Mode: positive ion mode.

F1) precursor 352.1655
[120.0810, 16] C8H10N+ phenylalanine immonium
[130.0652, 39] C9H8N+ indolylmethyl (quinolinium)
[132.0808, 30] C9H10N+ (piece *Cc1c[nH]c2ccccc12)
[144.0808, 45] C10H10N+
[146.0600, 13] C9H8NO+
[159.0916, 100] C10H11N2+ tryptophan immonium
[170.0599, 23] C11H8NO+ loss of C9H14N2O2
[335.1387, 42] C20H19N2O3+ loss of NH3
Annotation: Putatively Trp-Phe (C20H21N3O3, [M+H]+): NC(Cc1c[nH]c2ccccc12)C(=O)NC(Cc1ccccc1)C(=O)O. Retention 5.1 min.

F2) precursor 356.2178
[84.0450, 12] C4H6NO+
[86.0970, 100] C5H12N+
[129.0659, 18] C5H9N2O2+
[132.1020, 69] C6H14NO2+
[197.1284, 45] C10H17N2O2+ loss of C7H13NO3
Annotation: The ion is C17H30N3O5+. Confidence 1.00. Retention 5.1 min.

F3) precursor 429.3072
[86.0970, 100] C5H12N+
[132.1022, 6] C6H14NO2+
[157.1337, 21] C8H17N2O+
[185.1284, 23] C9H17N2O2+
[199.1805, 26] C11H23N2O+
[203.1391, 7] C9H19N2O3+
[227.1753, 13] C12H23N2O2+
[245.1859, 15] C12H25N2O3+ loss of C9H16N2O2
[298.2129, 5] C15H28N3O3+ loss of C6H13NO2
Annotation: Ion C21H41N4O5+, likely [M+H]+ of C21H40N4O5; structure open. Likely class: Polypeptides. Confidence 0.98. Retention 5.1 min.

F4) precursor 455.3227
[86.0970, 96] C5H12N+
[116.0709, 35] C5H10NO2+
[199.1805, 69] C11H23N2O+
[227.1754, 72] C12H23N2O2+
[229.1547, 100] C11H21N2O3+
[340.2577, 7]
Annotation: Ion C23H43N4O5+, likely [M+H]+ of C23H42N4O5; structure open. Confidence 0.99. Retention 5.2 min.

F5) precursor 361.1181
[255.1124, 5]
[260.1074, 6] C18H14NO+ loss of C3H3NO3
[273.1237, 9]
[283.1085, 4]
[288.1019, 21] C19H14NO2+ loss of C2H3NO2
[301.1201, 4]
[315.1124, 72] C20H15N2O2+ loss of CH2O2
[361.1181, 100] C21H17N2O4+ (precursor)
Annotation: Ion C21H17N2O4+, likely [M+H]+ of C21H16N2O4; structure open. Confidence 0.84. Retention 5.3 min.

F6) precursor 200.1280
[84.0813, 20] C5H10N+ loss of C5H8O3
[86.0972, 6] C5H12N+ loss of C5H6O3
[98.0605, 6] C5H8NO+ loss of C5H10O2
[112.1125, 20] C7H14N+ loss of C3H4O3
[128.9510, 5]
[136.1120, 12] C9H14N+ loss of CH2O2 + H2O
[154.1227, 100] C9H16NO+ loss of CH2O2
[158.1176, 14] C8H16NO2+ loss of C2H2O
[200.1284, 46] C10H18NO3+ (precursor)
Annotation: Ion C10H18NO3+, likely [M+H]+ of C10H17NO3; structure open. Confidence 0.92. Retention 5.3 min.

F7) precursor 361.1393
[178.0864, 10] C10H12NO2+ loss of C8H9NO4
[185.1074, 7] C12H13N2+ loss of C6H8O6
[199.1237, 9] C13H15N2+ loss of C5H6O6
[200.0947, 7]
[213.1022, 8] C13H13N2O+ loss of C5H8O5
[227.1185, 15] C14H15N2O+ loss of C4H6O5
[241.0973, 5] C14H13N2O2+ loss of C4H8O4
[255.1127, 44] C15H15N2O2+ loss of C3H6O4
[271.1074, 5] C15H15N2O3+ loss of C3H6O3
[273.1231, 100] C15H17N2O3+ loss of C3H4O3
[283.1074, 46] C16H15N2O3+ loss of C2H6O3
[288.1020, 9]
[301.1183, 43] C16H17N2O4+ loss of C2H4O2
[315.1089, 29]
[333.1438, 18] C17H21N2O5+ loss of CO
[343.1255, 11]
Annotation: Ion C18H21N2O6+, likely [M+H]+ of C18H20N2O6; structure open. Confidence 0.94. Retention 5.3 min.
Chance of each structure for C18H20N2O6 [M+H]+: 9% CC1=C(CCC(=O)O)C(=Cc2[nH]c(C=O)c(C)c2CCC(=O)O)NC1=O (in silico); 3% Cc1c(-c2[nH]c(C=O)c(CCC(=O)O)c2C)[nH]c(C=O)c1CCC(=O)O (in silico); 3% Cc1c(C=O)[nH]c(-c2[nH]c(C=O)c(C)c2CCC(=O)O)c1CCC(=O)O (in silico); 85% none of these

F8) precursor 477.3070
[86.0970, 100] C5H12N+
[120.0811, 15] C8H10N+
[166.0867, 19] C9H12NO2+
[171.1498, 13] C9H19N2O+
[185.1648, 91] C10H21N2O+
[199.1444, 7] C10H19N2O2+
[213.1597, 87] C11H21N2O2+
[265.1543, 56] C14H21N2O3+
[267.2083, 5]
[279.1703, 4] C15H23N2O3+ loss of C10H18N2O2
[305.2789, 4]
[312.2288, 11] C16H30N3O3+ loss of C9H11NO2
[364.2197, 8]
[477.3052, 31] C25H41N4O5+ (precursor)
Annotation: Ion C25H41N4O5+, likely [M+H]+ of C25H40N4O5; structure open. Confidence 1.00. Retention 5.4 min.
Chance of each structure for C25H40N4O5 [M+H]+: 11% CC(C)CC(N)C(=O)NC(C(=O)NC(C(=O)NC(Cc1ccccc1)C(=O)O)C(C)C)C(C)C (in silico); 7% CCC(C)C(N)C(=O)NC(C(=O)NC(C(=O)NC(Cc1ccccc1)C(=O)O)C(C)C)C(C)C (in silico); 82% none of these

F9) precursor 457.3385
[86.0970, 100] C5H12N+
[185.1649, 34] C10H21N2O+
[199.1804, 20] C11H23N2O+
[213.1598, 27] C11H21N2O2+
[227.1753, 13] C12H23N2O2+
[231.1705, 10] C11H23N2O3+
[245.1860, 21] C12H25N2O3+
Annotation: Ion C23H45N4O5+, likely [M+H]+ of C23H44N4O5; structure open. Confidence 0.98. Retention 5.4 min.

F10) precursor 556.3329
[75.0448, 25] C3H7O2+
[79.0550, 5] C6H7+
[81.0704, 7] C6H9+
[85.0291, 50] C4H5O2+
[86.0971, 10]
[91.0395, 54] C3H7O3+
[93.0551, 100] C3H9O3+
[97.0289, 35] C5H5O2+
[99.0448, 5] C5H7O2+
[103.0397, 6] C4H7O3+
[107.0868, 4]
[115.0390, 4] C5H7O3+
[121.1012, 4]
[123.0811, 6] C8H11O+
[127.0393, 46] C6H7O3+
[133.1014, 8] C10H13+
[135.1168, 4] C10H15+
[145.0496, 66] C6H9O4+
[149.1326, 5] C11H17+
[159.1174, 6] C12H15+
[163.0602, 74] C6H11O5+
[195.1384, 19] C12H19O2+
[213.1486, 9] C12H21O3+
[249.1859, 27] C16H25O2+
[255.1074, 27] C9H19O8+
[267.1964, 16] C16H27O3+
Annotation: Ion C25H50NO12+, likely [M+NH4]+ of C25H46O12; structure open. Confidence 0.98. Retention 5.5 min.

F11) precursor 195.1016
[81.0704, 7] C6H9+ loss of C5H6O3
[85.1016, 9]
[93.0704, 7] C7H9+ loss of C4H6O3
[107.0859, 14] C8H11+ loss of C3H4O3
[121.1013, 5]
[125.0961, 28] C8H13O+ loss of C3H2O2
[131.0853, 5] C10H11+ loss of CH2O2 + H2O
[135.0802, 11] C9H11O+ loss of C2H4O2
[135.1171, 6]
[149.0962, 9] C10H13O+ loss of CH2O2
[153.0909, 100] C9H13O2+ loss of C2H2O
[177.0909, 13] C11H13O2+ loss of H2O
[195.1011, 31] C11H15O3+ (precursor)
Annotation: The ion is C11H15O3+. Confidence 1.00. Retention 5.5 min.

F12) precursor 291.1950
[79.0547, 19] C6H7+
[81.0704, 28] C6H9+
[91.0548, 22] C7H7+
[93.0705, 16] C7H9+ loss of C11H18O3
[95.0495, 11] C6H7O+ loss of C12H20O2
[95.0860, 15] C7H11+ loss of C11H16O3
[105.0701, 21] C8H9+ loss of C10H18O3
[107.0858, 18] C8H11+ loss of C10H16O3
[109.0651, 40] C7H9O+ loss of C11H18O2
[109.1012, 10] C8H13+ loss of C10H14O3
[117.0701, 13] C9H9+ loss of C9H18O3
[119.0858, 30] C9H11+ loss of C9H16O3
[121.0649, 17] C8H9O+ loss of C10H18O2
[121.1014, 16]
[123.0803, 11] C8H11O+ loss of C10H16O2
[125.0959, 10] C8H13O+ loss of C10H14O2
[131.0854, 23] C10H11+ loss of C8H16O3
[133.1014, 16] C10H13+ loss of C8H14O3
[135.0806, 37] C9H11O+ loss of C9H16O2
[143.0851, 14] C11H11+ loss of C7H16O3
[145.1010, 34] C11H13+ loss of C7H14O3
[147.0802, 18] C10H11O+ loss of C8H16O2
[149.0961, 16] C10H13O+ loss of C8H14O2
[157.1011, 16] C12H13+ loss of C6H14O3
[159.1168, 14] C12H15+ loss of C6H12O3
[161.0960, 15] C11H13O+ loss of C7H14O2
[171.1162, 12] C13H15+ loss of C5H12O3
[173.1320, 10] C13H17+ loss of C5H10O3
[196.1048, 18]
[217.1571, 12]
[220.1331, 10]
[228.1315, 13]
[249.0871, 24]
[255.1743, 12] C18H23O+ loss of 2 H2O
[273.1843, 68] C18H25O2+ loss of H2O
[291.1951, 100] C18H27O3+ (precursor)
Annotation: The ion is C18H27O3+. Confidence 1.00. Retention 5.5 min.

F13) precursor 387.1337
[246.0911, 4] C17H12NO+ loss of C6H7NO3
[274.0860, 21] C18H12NO2+ loss of C5H7NO2
[290.0809, 1] C18H12NO3+ loss of C5H7NO
[313.1332, 1] C21H17N2O+ loss of C2H2O3
[315.1492, 1] C21H19N2O+ loss of C2O3
[341.1286, 1] C22H17N2O2+ loss of CH2O2
[342.1359, 1]
[343.1440, 19] C22H19N2O2+ loss of CO2
[387.1337, 100] C23H19N2O4+ (precursor)
Annotation: The ion is C23H19N2O4+. Confidence 0.99. Retention 5.5 min.

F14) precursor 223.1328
[79.0548, 21] C6H7+ loss of C7H12O3
[81.0704, 27] C6H9+ loss of C7H10O3
[91.0548, 23] C7H7+ loss of C6H12O3
[93.0703, 42] C7H9+ loss of C6H10O3
[95.0496, 18] C6H7O+ loss of C7H12O2
[95.0860, 43] C7H11+ loss of C6H8O3
[97.0288, 87] C5H5O2+ loss of C8H14O
[97.0652, 18] C6H9O+ loss of C7H10O2
[105.0703, 22] C8H9+ loss of C5H10O3
[107.0494, 15] C7H7O+ loss of C6H12O2
[107.0860, 47] C8H11+ loss of C5H8O3
[109.0652, 26] C7H9O+ loss of C6H10O2
[111.0808, 14] C7H11O+ loss of C6H8O2
[117.0700, 32] C9H9+ loss of C4H10O3
[119.0859, 22] C9H11+ loss of C4H8O3
[121.0650, 15] C8H9O+ loss of C5H10O2
[121.1013, 48]
[123.0804, 25] C8H11O+ loss of C5H8O2
[125.0964, 20] C8H13O+ loss of C5H6O2
[131.0854, 21] C10H11+ loss of C3H8O3
[135.0805, 17] C9H11O+ loss of C4H8O2
[135.1170, 34] C10H15+ loss of C3H4O3
[139.1119, 16] C9H15O+ loss of C4H4O2
[141.0698, 16] C11H9+ loss of C2H10O3
[145.1010, 52] C11H13+ loss of C2H6O3
[147.0804, 14] C10H11O+ loss of C3H8O2
[159.1169, 43] C12H15+ loss of CH2O2 + H2O
[163.1115, 60] C11H15O+ loss of C2H4O2
[165.0909, 48] C10H13O2+ loss of C3H6O
[167.0705, 18] C9H11O3+ loss of C4H8
[169.1013, 15] C13H13+ loss of 3 H2O
[177.1274, 20] C12H17O+ loss of CH2O2
[181.1222, 100] C11H17O2+ loss of C2H2O
[187.1116, 22] C13H15O+ loss of 2 H2O
[205.1222, 40] C13H17O2+ loss of H2O
[223.1323, 82] C13H19O3+ (precursor)
Annotation: The ion is C13H19O3+. Confidence 1.00. Retention 5.5 min.

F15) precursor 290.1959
[95.0496, 5] C6H7O+ loss of C8H21NO4
[107.0858, 6] C8H11+ loss of C6H17NO5
[111.0807, 26] C7H11O+ loss of C7H17NO4
[153.0909, 19] C9H13O2+ loss of C5H15NO3
[169.0859, 70]
[185.1171, 18] C10H17O3+ loss of C4H11NO2
[195.1015, 100] C11H15O3+ loss of C3H13NO2
[227.1275, 75] C12H19O4+ loss of C2H9NO
Annotation: Ion C14H28NO5+, likely [M+NH4]+ of C14H24O5; structure open. Confidence 0.99. Retention 5.6 min.

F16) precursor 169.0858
[79.0548, 12] C6H7+ loss of C3H6O3
[81.0704, 44] C6H9+ loss of C3H4O3
[91.0547, 70] C7H7+ loss of C2H6O3
[95.0496, 91] C6H7O+ loss of C3H6O2
[95.0859, 4] C7H11+ loss of C2H2O3
[109.0651, 100] C7H9O+ loss of C2H4O2
[123.0806, 10] C8H11O+ loss of CH2O2
[124.1122, 11]
[125.1074, 10]
[127.0752, 8] C7H11O2+ loss of C2H2O
[137.0598, 12] C8H9O2+ loss of CH4O
[146.0300, 5]
[151.0752, 9] C9H11O2+ loss of H2O
[155.0702, 12] C8H11O3+ loss of CH2
[169.0860, 17] C9H13O3+ (precursor)
Annotation: The ion is C9H13O3+. Confidence 1.00. Retention 5.7 min.

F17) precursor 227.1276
[79.0548, 4] C6H7+ loss of C6H12O4
[81.0704, 7] C6H9+ loss of C6H10O4
[83.0861, 15] C6H11+ loss of C6H8O4
[90.9772, 4]
[91.0547, 22] C7H7+ loss of C5H12O4
[93.0704, 9] C7H9+ loss of C5H10O4
[95.0496, 29] C6H7O+ loss of C6H12O3
[101.0237, 5] C4H5O3+ loss of C8H14O
[107.0858, 48] C8H11+ loss of C4H8O4
[109.0651, 25] C7H9O+ loss of C5H10O3
[109.1015, 10] C8H13+ loss of C4H6O4
[111.0807, 100] C7H11O+ loss of C5H8O3
[119.0340, 6] C4H7O4+ loss of C8H12
[121.1013, 8]
[125.0962, 15] C8H13O+ loss of C4H6O3
[135.0804, 15] C9H11O+ loss of C3H8O3
[137.0597, 10] C8H9O2+ loss of C4H10O2
[149.0960, 13] C10H13O+ loss of C2H6O3
[151.0754, 8] C9H11O2+ loss of C3H8O2
[153.0909, 76] C9H13O2+ loss of C3H6O2
[155.0701, 12] C8H11O3+ loss of C4H8O
[167.1066, 8] C10H15O2+ loss of C2H4O2
[169.0858, 93] C9H13O3+ loss of C3H6O
[177.0909, 7] C11H13O2+ loss of CH6O2
[185.1172, 20] C10H17O3+ loss of C2H2O
[195.1015, 73] C11H15O3+ loss of CH4O
Annotation: The ion is C12H19O4+. Likely class: Keto acids and derivatives. Confidence 1.00. Retention 5.7 min.

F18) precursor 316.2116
[79.0548, 57] C6H7+
[81.0704, 43] C6H9+
[86.0970, 45]
[91.0547, 63] C7H7+
[93.0704, 55] C7H9+
[95.0496, 49] C6H7O+
[95.0860, 30] C7H11+
[97.0653, 27] C6H9O+
[105.0702, 56] C8H9+
[107.0494, 20] C7H7O+
[107.0858, 41] C8H11+
[113.0600, 44] C6H9O2+
[117.0700, 27] C9H9+ loss of C7H21NO5
[119.0857, 100] C9H11+ loss of C7H19NO5
[121.0649, 22] C8H9O+ loss of C8H21NO4
[121.1012, 20]
[125.0599, 39] C7H9O2+ loss of C9H21NO3
[129.0701, 41] C10H9+ loss of C6H21NO5
[131.0856, 34] C10H11+ loss of C6H19NO5
[132.1018, 24]
[133.0650, 26] C9H9O+ loss of C7H21NO4
[135.0805, 29] C9H11O+ loss of C7H19NO4
[137.0962, 34] C9H13O+ loss of C7H17NO4
[143.0703, 45] C7H11O3+ loss of C9H19NO2
[143.0851, 23] C11H11+ loss of C5H19NO5
[145.1010, 24] C11H13+ loss of C5H17NO5
[147.0804, 85] C10H11O+ loss of C6H19NO4
[149.0961, 37] C10H13O+ loss of C6H17NO4
[157.1011, 31] C12H13+ loss of C4H17NO5
[161.0958, 25] C11H13O+ loss of C5H17NO4
[165.0911, 51] C10H13O2+ loss of C6H17NO3
[185.1324, 41] C14H17+ loss of C2H13NO5
[199.1478, 28] C15H19+ loss of CH11NO5
[227.1425, 30] C16H19O+ loss of H11NO4
[245.1535, 67] C16H21O2+ loss of H9NO3
[263.1632, 21]
Annotation: The ion is C16H30NO5+. Confidence 0.92. Retention 5.7 min.

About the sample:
Source given for the study: environmental samples
Instrument: Q Exactive
Preparation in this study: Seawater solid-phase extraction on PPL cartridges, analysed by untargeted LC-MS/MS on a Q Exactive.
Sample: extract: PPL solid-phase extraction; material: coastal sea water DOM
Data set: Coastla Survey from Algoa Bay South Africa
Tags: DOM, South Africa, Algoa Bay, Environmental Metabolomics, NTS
